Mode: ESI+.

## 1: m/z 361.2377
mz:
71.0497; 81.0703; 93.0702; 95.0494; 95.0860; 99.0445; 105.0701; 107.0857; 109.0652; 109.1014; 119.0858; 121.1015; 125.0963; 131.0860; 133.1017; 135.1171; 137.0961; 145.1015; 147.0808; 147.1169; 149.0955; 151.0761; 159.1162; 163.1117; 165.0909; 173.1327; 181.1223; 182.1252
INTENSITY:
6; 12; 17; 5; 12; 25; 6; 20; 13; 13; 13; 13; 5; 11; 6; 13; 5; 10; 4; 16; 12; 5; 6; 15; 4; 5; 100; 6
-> No annotation. Eluted at 222 s.

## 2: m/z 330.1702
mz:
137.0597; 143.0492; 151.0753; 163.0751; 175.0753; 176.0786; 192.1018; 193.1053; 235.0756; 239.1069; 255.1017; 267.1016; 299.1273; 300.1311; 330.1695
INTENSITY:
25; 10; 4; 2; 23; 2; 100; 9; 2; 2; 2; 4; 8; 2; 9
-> Level 2: Reticuline | C19H23NO4 | [M+H]+ | COc1ccc(CC2c3cc(O)c(OC)cc3CCN2C)cc1O. Eluted at 103 s.
Assigned peaks: 330.1695 precursor | 267.1016 C17H15O3+ loss of C2H9NO | 255.1017 C16H15O3+ loss of C3H9NO | 239.1069 C16H15O2+ loss of C3H9NO2 | 235.0756 C16H11O2+ loss of C3H13NO2 | 192.1018 C11H14NO2+ from *C1c2cc(O)c(OC)cc2CCN1C | 175.0753 C11H11O2+ loss of C8H13NO2 | 151.0753 C9H11O2+ loss of C10H13NO2 | 143.0492 C10H7O+ loss of C9H17NO3 | 137.0597 C8H9O2+ from *Cc1ccc(OC)c(O)c1

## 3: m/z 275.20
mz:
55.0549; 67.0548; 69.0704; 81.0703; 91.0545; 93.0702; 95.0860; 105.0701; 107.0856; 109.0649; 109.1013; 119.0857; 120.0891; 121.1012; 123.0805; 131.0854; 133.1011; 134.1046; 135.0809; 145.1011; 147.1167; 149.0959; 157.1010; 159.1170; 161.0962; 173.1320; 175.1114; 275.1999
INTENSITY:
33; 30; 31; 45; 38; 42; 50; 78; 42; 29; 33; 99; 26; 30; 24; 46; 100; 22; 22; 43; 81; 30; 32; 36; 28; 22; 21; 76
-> Unknown. Eluted at 218 s.

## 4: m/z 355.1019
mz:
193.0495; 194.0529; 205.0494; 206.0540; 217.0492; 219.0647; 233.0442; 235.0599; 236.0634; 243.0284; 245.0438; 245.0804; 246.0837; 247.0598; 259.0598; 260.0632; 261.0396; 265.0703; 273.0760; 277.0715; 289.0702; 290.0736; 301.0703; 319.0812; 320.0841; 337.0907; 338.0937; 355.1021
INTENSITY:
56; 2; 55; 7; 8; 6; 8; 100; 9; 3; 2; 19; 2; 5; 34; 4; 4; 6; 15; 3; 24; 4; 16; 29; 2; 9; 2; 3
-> [M+H]+ of C16H18O9. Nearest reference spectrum Isobiflorin, OC1C(O)C(CO)OC(c2c(O)cc(O)c3c(=O)cc(C)oc23)C1O; the fit is partial, so an isomer is as likely. Compound class: Organic oxygen compounds > Organooxygen compounds. Eluted at 77 s.
Assigned peaks: 355.1021 precursor | 319.0812 C16H15O7+ loss of 2 H2O | 301.0703 C16H13O6+ loss of 3 H2O | 289.0702 C15H13O6+ loss of CH6O3 | 277.0715 C14H13O6+ loss of C2H6O3 | 273.0760 C15H13O5+ loss of CH6O4 | 265.0703 C13H13O6+ loss of C3H6O3 | 259.0598 C14H11O5+ loss of C2H8O4 | 247.0598 C13H11O5+ loss of C3H8O4 | 245.0804 C14H13O4+ loss of C2H6O5 | 243.0284 C13H7O5+ loss of C3H12O4 | 235.0599 C12H11O5+ loss of C4H8O4 | 233.0442 C12H9O5+ loss of C4H10O4 | 219.0647 C12H11O4+ loss of C4H8O5 | 217.0492 C12H9O4+ loss of C4H10O5 | 205.0494 C11H9O4+ loss of C5H10O5 | 193.0495 C10H9O4+ loss of C6H10O5

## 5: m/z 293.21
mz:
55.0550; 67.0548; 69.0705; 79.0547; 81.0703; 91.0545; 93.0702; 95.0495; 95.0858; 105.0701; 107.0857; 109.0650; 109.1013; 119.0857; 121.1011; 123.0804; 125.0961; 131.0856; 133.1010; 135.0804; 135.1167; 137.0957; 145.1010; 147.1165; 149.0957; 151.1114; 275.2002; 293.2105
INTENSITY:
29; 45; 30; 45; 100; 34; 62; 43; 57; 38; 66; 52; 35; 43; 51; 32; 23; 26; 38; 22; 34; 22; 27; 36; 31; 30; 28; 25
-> C18H30O4, seen as [M+H-H2O]+: FA 18:3;O2. Eluted at 278 s.
Assigned peaks: 293.2105 precursor | 275.2002 C18H27O2+ loss of H2O | 151.1114 C10H15O+ loss of C8H14O2 | 149.0957 C10H13O+ loss of C8H16O2 | 137.0957 C9H13O+ loss of C9H16O2 | 135.0804 C9H11O+ loss of C9H18O2 | 131.0856 C10H11+ loss of C8H18O3 | 125.0961 C8H13O+ loss of C10H16O2 | 123.0804 C8H11O+ loss of C10H18O2 | 119.0857 C9H11+ loss of C9H18O3 | 109.1013 C8H13+ loss of C10H16O3 | 109.0650 C7H9O+ loss of C11H20O2 | 107.0857 C8H11+ loss of C10H18O3 | 105.0701 C8H9+ loss of C10H20O3 | 95.0858 C7H11+ loss of C11H18O3 | 95.0495 C6H7O+ loss of C12H22O2 | 93.0702 C7H9+ | 91.0545 C7H7+ | 81.0703 C6H9+ | 79.0547 C6H7+ | 69.0705 C5H9+ | 67.0548 C5H7+ | 55.0550 C4H7+

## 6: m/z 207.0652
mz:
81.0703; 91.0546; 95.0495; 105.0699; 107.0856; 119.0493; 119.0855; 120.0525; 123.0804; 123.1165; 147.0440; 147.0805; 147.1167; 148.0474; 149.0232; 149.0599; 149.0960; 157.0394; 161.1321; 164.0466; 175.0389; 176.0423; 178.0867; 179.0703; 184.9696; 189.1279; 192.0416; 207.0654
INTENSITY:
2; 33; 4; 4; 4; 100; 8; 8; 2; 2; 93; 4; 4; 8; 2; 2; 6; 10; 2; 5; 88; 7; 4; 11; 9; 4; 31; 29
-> [M+H-H2O]+, C11H12O5, COc1cc(C=CC(=O)O)cc(OC)c1O, Sinapic acid [level 2]. Compound class: Phenylpropanoids and polyketides > Cinnamic acids and derivatives. Eluted at 92 s.
Assigned peaks: 207.0654 precursor | 192.0416 C10H8O4+• | 179.0703 C10H11O3+ loss of CO | 175.0389 C10H7O3+ loss of CH4O | 149.0232 C8H5O3+ loss of C3H6O | 147.0440 C9H7O2+ coumaroyl acylium | 119.0493 C8H7O+ loss of C3H4O3 | 91.0546 C7H7+ benzyl/tropylium

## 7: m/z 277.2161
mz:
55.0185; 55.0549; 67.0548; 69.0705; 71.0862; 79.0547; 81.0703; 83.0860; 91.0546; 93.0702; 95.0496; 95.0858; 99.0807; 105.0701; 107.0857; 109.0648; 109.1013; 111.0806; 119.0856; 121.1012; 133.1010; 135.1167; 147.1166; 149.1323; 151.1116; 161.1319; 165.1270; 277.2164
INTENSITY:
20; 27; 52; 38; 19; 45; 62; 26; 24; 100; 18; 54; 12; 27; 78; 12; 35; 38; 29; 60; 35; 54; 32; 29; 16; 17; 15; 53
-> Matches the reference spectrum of FA 18:4: C18H28O2, ion [M+H]+. Eluted at 296 s.
Assigned peaks: 277.2164 precursor | 165.1270 C11H17O+ loss of C7H12O | 161.1319 C12H17+ loss of C6H12O2 | 151.1116 C10H15O+ loss of C8H14O | 149.1323 C11H17+ loss of C7H12O2 | 119.0856 C9H11+ loss of C9H18O2 | 111.0806 C7H11O+ loss of C11H18O | 109.1013 C8H13+ loss of C10H16O2 | 109.0648 C7H9O+ loss of C11H20O | 107.0857 C8H11+ loss of C10H18O2 | 105.0701 C8H9+ loss of C10H20O2 | 95.0858 C7H11+ loss of C11H18O2 | 95.0496 C6H7O+ loss of C12H22O | 93.0702 C7H9+ loss of C11H20O2 | 91.0546 C7H7+ loss of C11H22O2 | 83.0860 C6H11+ loss of C12H18O2 | 81.0703 C6H9+ loss of C12H20O2 | 79.0547 C6H7+ loss of C12H22O2 | 71.0862 C5H11+ | 69.0705 C5H9+ | 67.0548 C5H7+ | 55.0549 C4H7+ | 55.0185 C3H3O+

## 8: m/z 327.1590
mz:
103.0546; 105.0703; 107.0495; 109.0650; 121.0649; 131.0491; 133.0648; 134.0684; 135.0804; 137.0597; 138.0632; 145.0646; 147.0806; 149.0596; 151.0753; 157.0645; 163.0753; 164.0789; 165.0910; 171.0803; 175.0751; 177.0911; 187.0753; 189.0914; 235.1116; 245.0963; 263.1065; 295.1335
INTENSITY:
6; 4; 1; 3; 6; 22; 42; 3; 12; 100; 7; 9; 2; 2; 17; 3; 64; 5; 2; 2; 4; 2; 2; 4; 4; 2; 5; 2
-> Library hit: Secoisolariciresinol; C20H26O6; [M+H-2H2O]+; C(CO)(Cc1ccc(O)c(OC)c1)C(CO)Cc1ccc(O)c(OC)c1. (Lignans, neolignans and related compounds > Dibenzylbutane lignans). Eluted at 128 s.
Assigned peaks: 295.1335 C19H19O3+ loss of CH4O | 263.1065 C18H15O2+ loss of C2H8O2 | 245.0963 C18H13O+ loss of C2H10O3 | 235.1116 C17H15O+ loss of C3H8O3 | 189.0914 C12H13O2+ loss of C8H10O2 | 187.0753 C12H11O2+ loss of C8H12O2 | 177.0911 C11H13O2+ loss of C9H10O2 | 175.0751 C11H11O2+ loss of C9H12O2 | 171.0803 C12H11O+ loss of C8H12O3 | 163.0753 C10H11O2+ loss of C10H12O2 | 157.0645 C11H9O+ loss of C9H14O3 | 151.0753 C9H11O2+ loss of C11H12O2 | 149.0596 C9H9O2+ loss of C11H14O2 | 147.0806 C10H11O+ loss of C10H12O3 | 145.0646 C10H9O+ loss of C10H14O3 | 137.0597 C8H9O2+ from *Cc1ccc(O)c(OC)c1 | 135.0804 C9H11O+ loss of C11H12O3 | 133.0648 C9H9O+ loss of C11H14O3 | 131.0491 C9H7O+ loss of C11H16O3 | 121.0649 C8H9O+ | 109.0650 C7H9O+ | 107.0495 C7H7O+ hydroxybenzyl | 105.0703 C8H9+ | 103.0546 C8H7+

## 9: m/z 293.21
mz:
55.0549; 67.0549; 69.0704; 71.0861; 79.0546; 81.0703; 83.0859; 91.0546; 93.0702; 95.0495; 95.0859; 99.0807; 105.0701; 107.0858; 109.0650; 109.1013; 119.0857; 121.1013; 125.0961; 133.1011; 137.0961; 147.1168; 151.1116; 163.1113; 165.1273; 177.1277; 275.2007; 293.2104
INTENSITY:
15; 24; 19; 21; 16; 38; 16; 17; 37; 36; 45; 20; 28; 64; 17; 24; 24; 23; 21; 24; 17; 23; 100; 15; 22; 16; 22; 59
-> C18H30O4, seen as [M+H-H2O]+: FA 18:3;O2. Only the carbons, unsaturation and extra oxygens of the chain are known. Belongs to fatty acid. Eluted at 237 s.
Assigned peaks: 293.2104 precursor | 275.2007 C18H27O2+ loss of H2O | 177.1277 C12H17O+ loss of C6H12O2 | 163.1113 C11H15O+ loss of C7H14O2 | 151.1116 C10H15O+ loss of C8H14O2 | 137.0961 C9H13O+ loss of C9H16O2 | 125.0961 C8H13O+ loss of C10H16O2 | 119.0857 C9H11+ loss of C9H18O3 | 109.1013 C8H13+ loss of C10H16O3 | 109.0650 C7H9O+ loss of C11H20O2 | 107.0858 C8H11+ loss of C10H18O3 | 105.0701 C8H9+ loss of C10H20O3 | 95.0859 C7H11+ loss of C11H18O3 | 95.0495 C6H7O+ loss of C12H22O2 | 93.0702 C7H9+ | 91.0546 C7H7+ | 83.0859 C6H11+ | 81.0703 C6H9+ | 79.0546 C6H7+ | 69.0704 C5H9+ | 67.0549 C5H7+ | 55.0549 C4H7+

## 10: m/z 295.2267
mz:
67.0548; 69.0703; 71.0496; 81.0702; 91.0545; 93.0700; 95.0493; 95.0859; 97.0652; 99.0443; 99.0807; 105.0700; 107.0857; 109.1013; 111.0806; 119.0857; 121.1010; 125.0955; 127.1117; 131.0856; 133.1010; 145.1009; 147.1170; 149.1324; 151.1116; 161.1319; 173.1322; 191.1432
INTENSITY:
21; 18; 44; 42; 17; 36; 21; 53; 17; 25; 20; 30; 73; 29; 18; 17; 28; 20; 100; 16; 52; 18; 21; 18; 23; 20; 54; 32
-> Ion C18H31O3+; neutral C18H30O3, RDBE 4; structure open. Eluted at 229 s.
Assigned peaks: 191.1432 C13H19O+ loss of C5H12O2 | 161.1319 C12H17+ loss of C6H14O3 | 151.1116 C10H15O+ loss of C8H16O2 | 149.1324 C11H17+ loss of C7H14O3 | 131.0856 C10H11+ loss of C8H20O3 | 127.1117 C8H15O+ loss of C10H16O2 | 125.0955 C8H13O+ loss of C10H18O2 | 119.0857 C9H11+ loss of C9H20O3 | 111.0806 C7H11O+ loss of C11H20O2 | 109.1013 C8H13+ loss of C10H18O3 | 107.0857 C8H11+ loss of C10H20O3 | 105.0700 C8H9+ loss of C10H22O3 | 99.0807 C6H11O+ loss of C12H20O2 | 99.0443 C5H7O2+ loss of C13H24O | 97.0652 C6H9O+ loss of C12H22O2 | 95.0859 C7H11+ | 95.0493 C6H7O+ | 93.0700 C7H9+ | 91.0545 C7H7+ | 81.0702 C6H9+ | 71.0496 C4H7O+ | 69.0703 C5H9+ | 67.0548 C5H7+

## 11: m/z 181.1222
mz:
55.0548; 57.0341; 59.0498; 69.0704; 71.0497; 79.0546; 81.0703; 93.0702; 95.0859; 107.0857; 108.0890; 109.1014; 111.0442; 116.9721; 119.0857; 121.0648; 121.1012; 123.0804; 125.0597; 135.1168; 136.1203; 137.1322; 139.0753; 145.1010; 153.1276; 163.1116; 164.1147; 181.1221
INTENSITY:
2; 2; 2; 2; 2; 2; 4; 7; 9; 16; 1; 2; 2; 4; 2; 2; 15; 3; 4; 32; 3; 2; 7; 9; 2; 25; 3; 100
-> C11H16O2, seen as [M+H]+. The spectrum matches Dihydroactinidiolide, CC1(C)CCCC2(C)OC(=O)C=C12 (MSI level 2). Eluted at 230 s.
Assigned peaks: 181.1221 precursor | 163.1116 C11H15O+ loss of H2O | 153.1276 C10H17O+ loss of CO | 139.0753 C8H11O2+ loss of C3H6 | 137.1322 C10H17+ loss of CO2 | 125.0597 C7H9O2+ loss of C4H8 | 123.0804 C8H11O+ loss of C3H6O | 121.0648 C8H9O+ loss of C3H8O | 119.0857 C9H11+ loss of C2H6O2 | 111.0442 C6H7O2+ loss of C5H10 | 109.1014 C8H13+ loss of C3H4O2 | 107.0857 C8H11+ loss of C3H6O2 | 95.0859 C7H11+ loss of C4H6O2 | 93.0702 C7H9+ loss of C4H8O2 | 81.0703 C6H9+ loss of C5H8O2 | 79.0546 C6H7+ loss of C5H10O2 | 69.0704 C5H9+ loss of C6H8O2 | 59.0498 C3H7O+ loss of C8H10O | 55.0548 C4H7+ loss of C7H10O2

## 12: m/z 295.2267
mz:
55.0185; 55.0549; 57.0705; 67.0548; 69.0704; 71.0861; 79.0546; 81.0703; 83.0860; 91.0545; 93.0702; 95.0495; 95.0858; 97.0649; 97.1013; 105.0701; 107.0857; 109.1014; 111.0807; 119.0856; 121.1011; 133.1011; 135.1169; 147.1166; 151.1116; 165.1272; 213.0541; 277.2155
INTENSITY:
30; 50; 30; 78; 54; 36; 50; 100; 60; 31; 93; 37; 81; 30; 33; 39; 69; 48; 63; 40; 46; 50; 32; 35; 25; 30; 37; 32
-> FA 18:3;O, C18H30O3, [M+H]+ (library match). (fatty acid). Eluted at 301 s.
Assigned peaks: 165.1272 C11H17O+ loss of C7H14O2 | 151.1116 C10H15O+ loss of C8H16O2 | 119.0856 C9H11+ loss of C9H20O3 | 109.1014 C8H13+ loss of C10H18O3 | 107.0857 C8H11+ loss of C10H20O3 | 105.0701 C8H9+ loss of C10H22O3 | 97.1013 C7H13+ loss of C11H18O3 | 97.0649 C6H9O+ loss of C12H22O2 | 95.0858 C7H11+ | 95.0495 C6H7O+ | 93.0702 C7H9+ | 91.0545 C7H7+ | 83.0860 C6H11+ | 81.0703 C6H9+ | 79.0546 C6H7+ | 71.0861 C5H11+ | 69.0704 C5H9+ | 67.0548 C5H7+ | 57.0705 C4H9+ | 55.0549 C4H7+

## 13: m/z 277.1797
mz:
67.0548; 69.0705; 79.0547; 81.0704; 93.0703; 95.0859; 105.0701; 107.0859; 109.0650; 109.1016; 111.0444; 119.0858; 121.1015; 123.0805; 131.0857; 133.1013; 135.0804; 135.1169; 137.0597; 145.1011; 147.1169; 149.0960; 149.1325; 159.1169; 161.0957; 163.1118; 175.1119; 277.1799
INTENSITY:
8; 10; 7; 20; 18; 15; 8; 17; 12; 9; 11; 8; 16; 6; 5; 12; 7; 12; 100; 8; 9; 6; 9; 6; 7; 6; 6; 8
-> Unassigned. Eluted at 253 s.

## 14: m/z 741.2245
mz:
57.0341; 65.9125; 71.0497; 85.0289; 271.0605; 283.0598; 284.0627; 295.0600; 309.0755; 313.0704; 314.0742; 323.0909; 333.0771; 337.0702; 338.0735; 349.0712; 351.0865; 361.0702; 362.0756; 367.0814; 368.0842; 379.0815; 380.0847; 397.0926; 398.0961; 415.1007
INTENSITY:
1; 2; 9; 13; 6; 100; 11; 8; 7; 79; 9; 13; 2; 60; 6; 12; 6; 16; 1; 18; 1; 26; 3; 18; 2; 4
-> Level 3: C33H40O19 | [M+H]+ | CC1OC(OC2C(c3c(O)cc(OC4OC(CO)C(O)C(O)C4O)c4c(=O)cc(-c5ccc(O)cc5)oc34)OC(CO)C(O)C2O)C(O)C(O)C1O or isomer. Eluted at 99 s.
Assigned peaks: 397.0926 C21H17O8+ | 379.0815 C21H15O7+ | 367.0814 C20H15O7+ | 361.0702 C21H13O6+ | 351.0865 C20H15O6+ | 349.0712 C20H13O6+ | 337.0702 C19H13O6+ | 333.0771 C20H13O5+ | 313.0704 C17H13O6+ | 309.0755 C18H13O5+ | 295.0600 C17H11O5+ | 283.0598 C16H11O5+ | 271.0605 C15H11O5+ | 85.0289 C4H5O2+ | 71.0497 C4H7O+

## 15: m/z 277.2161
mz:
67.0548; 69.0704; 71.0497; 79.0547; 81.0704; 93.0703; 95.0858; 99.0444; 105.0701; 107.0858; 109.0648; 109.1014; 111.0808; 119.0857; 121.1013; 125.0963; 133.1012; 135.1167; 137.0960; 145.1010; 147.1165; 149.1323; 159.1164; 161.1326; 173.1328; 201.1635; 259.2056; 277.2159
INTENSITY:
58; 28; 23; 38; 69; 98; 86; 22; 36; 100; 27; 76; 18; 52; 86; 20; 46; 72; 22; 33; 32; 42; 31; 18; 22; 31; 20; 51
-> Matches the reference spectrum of FA 18:3;O: C18H30O3, ion [M+H-H2O]+. Eluted at 246 s.
Assigned peaks: 277.2159 precursor | 259.2056 C18H27O+ loss of H2O | 161.1326 C12H17+ loss of C6H12O2 | 149.1323 C11H17+ loss of C7H12O2 | 137.0960 C9H13O+ loss of C9H16O | 119.0857 C9H11+ loss of C9H18O2 | 111.0808 C7H11O+ loss of C11H18O | 109.1014 C8H13+ loss of C10H16O2 | 109.0648 C7H9O+ loss of C11H20O | 107.0858 C8H11+ loss of C10H18O2 | 105.0701 C8H9+ loss of C10H20O2 | 95.0858 C7H11+ loss of C11H18O2 | 93.0703 C7H9+ loss of C11H20O2 | 81.0704 C6H9+ loss of C12H20O2 | 79.0547 C6H7+ loss of C12H22O2 | 69.0704 C5H9+ | 67.0548 C5H7+

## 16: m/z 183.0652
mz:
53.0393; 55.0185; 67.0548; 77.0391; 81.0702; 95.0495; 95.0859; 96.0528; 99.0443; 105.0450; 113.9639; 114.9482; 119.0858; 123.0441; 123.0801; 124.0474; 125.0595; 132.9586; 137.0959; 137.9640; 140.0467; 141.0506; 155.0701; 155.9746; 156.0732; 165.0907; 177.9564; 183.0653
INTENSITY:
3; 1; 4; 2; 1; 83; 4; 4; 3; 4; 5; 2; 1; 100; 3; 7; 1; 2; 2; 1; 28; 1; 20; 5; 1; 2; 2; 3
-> [M+H]+, C9H10O4, COc1cc(C=O)cc(OC)c1O, Syringaldehyde [level 2]. Eluted at 118 s.
Assigned peaks: 183.0653 precursor | 155.0701 C8H11O3+ loss of CO | 140.0467 C7H8O3+• | 123.0441 C7H7O2+ loss of C2H4O2 | 95.0495 C6H7O+ loss of C3H4O3 | 77.0391 C6H5+ phenyl | 67.0548 C5H7+ loss of C4H4O4 | 55.0185 C3H3O+ loss of C6H8O3 | 53.0393 C4H5+ loss of C5H6O4

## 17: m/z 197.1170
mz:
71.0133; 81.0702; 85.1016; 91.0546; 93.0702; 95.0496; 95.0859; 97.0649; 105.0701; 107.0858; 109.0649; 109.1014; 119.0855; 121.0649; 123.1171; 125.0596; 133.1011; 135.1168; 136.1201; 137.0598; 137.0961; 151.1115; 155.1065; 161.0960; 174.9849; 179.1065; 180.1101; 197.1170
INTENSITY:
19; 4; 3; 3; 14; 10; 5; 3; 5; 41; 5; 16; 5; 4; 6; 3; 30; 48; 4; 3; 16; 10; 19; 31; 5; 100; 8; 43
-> [M+H]+ of Loliolide (C11H16O3); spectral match. CC1(C)CC(O)CC2(C)OC(=O)C=C12. Eluted at 146 s.
Assigned peaks: 197.1170 precursor | 179.1065 C11H15O2+ loss of H2O | 161.0960 C11H13O+ loss of 2 H2O | 151.1115 C10H15O+ loss of CH2O2 | 137.0961 C9H13O+ loss of C2H4O2 | 137.0598 C8H9O2+ loss of C3H8O | 123.1171 C9H15+ loss of C2H2O3 | 121.0649 C8H9O+ loss of C3H8O2 | 119.0855 C9H11+ loss of C2H6O3 | 109.1014 C8H13+ loss of C3H4O3 | 109.0649 C7H9O+ loss of C4H8O2 | 107.0858 C8H11+ loss of C3H6O3 | 105.0701 C8H9+ loss of C3H8O3 | 95.0859 C7H11+ loss of C4H6O3 | 95.0496 C6H7O+ loss of C5H10O2 | 93.0702 C7H9+ loss of C4H8O3 | 91.0546 C7H7+ loss of C4H10O3 | 81.0702 C6H9+ loss of C5H8O3

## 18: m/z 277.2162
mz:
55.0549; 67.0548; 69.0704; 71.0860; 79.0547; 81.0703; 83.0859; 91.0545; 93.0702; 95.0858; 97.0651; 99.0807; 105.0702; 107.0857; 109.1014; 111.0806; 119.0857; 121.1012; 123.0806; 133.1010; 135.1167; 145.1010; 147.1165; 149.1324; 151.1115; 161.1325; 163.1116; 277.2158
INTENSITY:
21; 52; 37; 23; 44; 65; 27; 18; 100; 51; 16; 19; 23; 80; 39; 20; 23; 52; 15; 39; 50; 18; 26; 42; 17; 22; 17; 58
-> [M+H]+ of FA 18:4, C18H28O2; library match, given at the level the spectrum supports. Double-bond position and branching are not determined. Eluted at 214 s.
Assigned peaks: 277.2158 precursor | 161.1325 C12H17+ loss of C6H12O2 | 151.1115 C10H15O+ loss of C8H14O | 149.1324 C11H17+ loss of C7H12O2 | 123.0806 C8H11O+ loss of C10H18O | 119.0857 C9H11+ loss of C9H18O2 | 111.0806 C7H11O+ loss of C11H18O | 109.1014 C8H13+ loss of C10H16O2 | 107.0857 C8H11+ loss of C10H18O2 | 105.0702 C8H9+ loss of C10H20O2 | 99.0807 C6H11O+ loss of C12H18O | 97.0651 C6H9O+ loss of C12H20O | 95.0858 C7H11+ loss of C11H18O2 | 93.0702 C7H9+ loss of C11H20O2 | 91.0545 C7H7+ loss of C11H22O2 | 83.0859 C6H11+ loss of C12H18O2 | 81.0703 C6H9+ loss of C12H20O2 | 79.0547 C6H7+ loss of C12H22O2 | 71.0860 C5H11+ | 69.0704 C5H9+ | 67.0548 C5H7+ | 55.0549 C4H7+

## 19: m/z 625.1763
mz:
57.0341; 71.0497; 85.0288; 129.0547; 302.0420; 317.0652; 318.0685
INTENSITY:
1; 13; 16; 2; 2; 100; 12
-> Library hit: isorhamnetin-3-O-rutinoside; C28H32O16; [M+H]+; COc1cc(-c2oc3cc(O)cc(O)c3c(=O)c2OC2OC(COC3OC(C)C(O)C(O)C3O)C(O)C(O)C2O)ccc1O. No standard was run, so an isomer is possible. (Phenylpropanoids and polyketides > Flavonoids). Eluted at 126 s.
Assigned peaks: 317.0652 C16H13O7+ | 129.0547 C6H9O3+ | 85.0288 C4H5O2+ | 71.0497 C4H7O+ | 57.0341 C3H5O+

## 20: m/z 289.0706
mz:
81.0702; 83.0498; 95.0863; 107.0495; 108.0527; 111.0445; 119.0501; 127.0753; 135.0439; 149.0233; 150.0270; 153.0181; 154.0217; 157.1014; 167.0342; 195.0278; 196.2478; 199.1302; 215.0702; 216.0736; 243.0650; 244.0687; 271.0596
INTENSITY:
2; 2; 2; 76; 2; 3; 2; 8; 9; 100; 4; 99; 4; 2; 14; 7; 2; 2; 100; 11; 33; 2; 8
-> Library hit: Dihydrokaempferol; C15H12O6; [M+H]+; c1(O)ccc(C2Oc3cc(O)cc(O)c3C(=O)C2O)cc1. Belongs to Flavonoids. Eluted at 111 s.
Assigned peaks: 271.0596 C15H11O5+ loss of H2O | 243.0650 C14H11O4+ loss of CH2O2 | 215.0702 C13H11O3+ loss of C2H2O3 | 167.0342 C8H7O4+ loss of C7H6O2 | 153.0181 C7H5O4+ loss of C8H8O2 | 149.0233 C8H5O3+ loss of C7H8O3 | 135.0439 C8H7O2+ loss of C7H6O4 | 119.0501 C8H7O+ loss of C7H6O5 | 111.0445 C6H7O2+ loss of C9H6O4 | 107.0495 C7H7O+ loss of C8H6O5

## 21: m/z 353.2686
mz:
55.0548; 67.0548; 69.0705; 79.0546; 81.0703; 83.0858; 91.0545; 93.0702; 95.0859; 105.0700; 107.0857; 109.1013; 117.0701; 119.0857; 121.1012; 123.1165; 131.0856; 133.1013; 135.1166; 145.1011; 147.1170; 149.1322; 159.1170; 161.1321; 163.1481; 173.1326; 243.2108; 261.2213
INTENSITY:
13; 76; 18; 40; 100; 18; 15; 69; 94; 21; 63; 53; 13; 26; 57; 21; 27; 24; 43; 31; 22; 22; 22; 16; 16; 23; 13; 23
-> C21H36O4, seen as [M+H]+: MG 18:3. Belongs to monoacylglycerol. Eluted at 272 s.
Assigned peaks: 261.2213 C18H29O+ loss of C3H8O3 | 243.2108 C18H27+ loss of C3H10O4 | 173.1326 C13H17+ loss of C8H20O4 | 163.1481 C12H19+ loss of C9H18O4 | 161.1321 C12H17+ loss of C9H20O4 | 149.1322 C11H17+ | 131.0856 C10H11+ | 123.1165 C9H15+ | 119.0857 C9H11+ | 117.0701 C9H9+ | 109.1013 C8H13+ | 107.0857 C8H11+ | 105.0700 C8H9+ | 95.0859 C7H11+ | 93.0702 C7H9+ | 91.0545 C7H7+ | 83.0858 C6H11+ | 81.0703 C6H9+ | 79.0546 C6H7+ | 69.0705 C5H9+ | 67.0548 C5H7+ | 55.0548 C4H7+

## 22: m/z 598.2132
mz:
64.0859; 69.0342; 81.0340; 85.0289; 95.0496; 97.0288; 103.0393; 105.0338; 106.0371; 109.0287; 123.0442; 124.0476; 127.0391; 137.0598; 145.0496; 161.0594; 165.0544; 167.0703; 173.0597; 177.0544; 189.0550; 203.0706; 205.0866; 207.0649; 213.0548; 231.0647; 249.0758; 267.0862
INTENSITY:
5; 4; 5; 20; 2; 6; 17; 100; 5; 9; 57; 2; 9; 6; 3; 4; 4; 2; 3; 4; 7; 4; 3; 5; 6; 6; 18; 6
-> [M+NH4]+ of C27H32O14; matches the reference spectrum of O=C(OCC1OC(Oc2ccc(O)cc2COC(=O)C2(O)C(O)CCC(O)C2O)C(O)C(O)C1O)c1ccccc1. No standard was run, so an isomer is possible. Compound class: Organic oxygen compounds > Organooxygen compounds. Eluted at 135 s.
Assigned peaks: 267.0862 C13H15O6+ | 249.0758 C13H13O5+ | 231.0647 C13H11O4+ | 213.0548 C13H9O3+ | 207.0649 C11H11O4+ | 203.0706 C12H11O3+ | 189.0550 C11H9O3+ | 177.0544 C10H9O3+ | 165.0544 C9H9O3+ | 161.0594 C10H9O2+ | 145.0496 C6H9O4+ | 137.0598 C8H9O2+ | 127.0391 C6H7O3+ | 123.0442 C7H7O2+ | 109.0287 C6H5O2+ | 105.0338 C7H5O+ | 103.0393 C4H7O3+ | 97.0288 C5H5O2+ | 95.0496 C6H7O+ | 85.0289 C4H5O2+ | 81.0340 C5H5O+ | 69.0342 C4H5O+

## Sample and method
Organism: Euphorbiaceae
Acquired on: Q-Exactive Plus
Preparation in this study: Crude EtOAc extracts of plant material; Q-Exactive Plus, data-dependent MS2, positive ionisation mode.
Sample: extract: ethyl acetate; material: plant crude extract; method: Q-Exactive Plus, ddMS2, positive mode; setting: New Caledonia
Title: New Caledonian Euphorbiaceae part1
Repository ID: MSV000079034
